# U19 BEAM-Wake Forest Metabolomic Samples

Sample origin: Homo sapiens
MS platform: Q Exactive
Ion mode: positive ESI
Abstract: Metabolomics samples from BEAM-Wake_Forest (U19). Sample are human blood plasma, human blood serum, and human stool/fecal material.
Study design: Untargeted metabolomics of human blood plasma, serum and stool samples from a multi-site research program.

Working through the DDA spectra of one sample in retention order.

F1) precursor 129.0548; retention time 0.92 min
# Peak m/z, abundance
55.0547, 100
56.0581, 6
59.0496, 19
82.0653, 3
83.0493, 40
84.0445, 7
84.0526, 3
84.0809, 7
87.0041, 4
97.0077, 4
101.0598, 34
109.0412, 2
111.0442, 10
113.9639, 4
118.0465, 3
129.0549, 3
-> Ion C6H9O3+, likely [M+H]+ of C6H8O3; structure open.
Possible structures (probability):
- adipic acid, O=C(O)CCCCC(=O)O as [M+H-H2O]+ 0.08
- Oxepane-2,7-dione, O=C1CCCCC(=O)O1 as [M+H]+ 0.07
- Sotolon, CC1=C(O)C(=O)OC1C as [M+H]+ 0.04
- something else 0.81

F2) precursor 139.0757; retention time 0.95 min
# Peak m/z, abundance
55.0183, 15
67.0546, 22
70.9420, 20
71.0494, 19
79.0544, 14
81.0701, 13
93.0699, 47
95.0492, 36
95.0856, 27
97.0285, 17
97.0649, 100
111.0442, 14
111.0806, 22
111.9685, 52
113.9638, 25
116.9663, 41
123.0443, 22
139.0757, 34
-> Assigned ions: 97.0649 C6H9O+, 95.0492 C6H7O+, 93.0699 C7H9+. Ion formula C8H11O2+; adduct and structure open.

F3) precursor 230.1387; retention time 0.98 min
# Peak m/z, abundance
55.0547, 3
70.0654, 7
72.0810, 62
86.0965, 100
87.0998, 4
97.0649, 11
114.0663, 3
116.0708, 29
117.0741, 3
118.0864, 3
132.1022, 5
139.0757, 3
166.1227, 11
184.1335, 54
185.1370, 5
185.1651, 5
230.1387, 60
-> Level 3: related to the [M+H]+ ion of a known compound, CCCC(NC(=O)CC)C(=O)O, with +C3H4O (+56.0262 Da). That gives C11H19NO4 ([M+H]+). The formula is firmer than the structure.

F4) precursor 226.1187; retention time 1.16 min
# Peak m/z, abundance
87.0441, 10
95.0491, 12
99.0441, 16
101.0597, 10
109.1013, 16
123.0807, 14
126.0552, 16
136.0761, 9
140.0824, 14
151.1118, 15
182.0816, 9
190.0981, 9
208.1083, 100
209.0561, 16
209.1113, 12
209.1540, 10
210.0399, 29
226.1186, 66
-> Ion C10H16N3O3+, likely [M+H]+ of C10H15N3O3; structure open.

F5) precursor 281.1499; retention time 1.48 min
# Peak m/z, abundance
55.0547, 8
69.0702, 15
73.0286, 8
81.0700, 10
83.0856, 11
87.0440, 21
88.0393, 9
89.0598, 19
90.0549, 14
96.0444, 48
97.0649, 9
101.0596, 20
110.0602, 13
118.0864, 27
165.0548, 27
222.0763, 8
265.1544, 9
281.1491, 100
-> Main product ions: 165.0548 C9H9O3+, 118.0864 C5H12NO2+, 96.0444 C5H6NO+, 87.0440 C4H7O2+. Ion formula C14H21N2O4+; adduct and structure open.
Possible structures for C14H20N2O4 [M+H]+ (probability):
- 2-(5-aminopentanoylamino)-3-(4-hydroxyphenyl)propanoic acid, NCCCCC(=O)NC(Cc1ccc(O)cc1)C(=O)O 0.11
- Val-Tyr, CC(C)C(N)C(=O)NC(Cc1ccc(O)cc1)C(=O)O 0.05
- something else 0.84
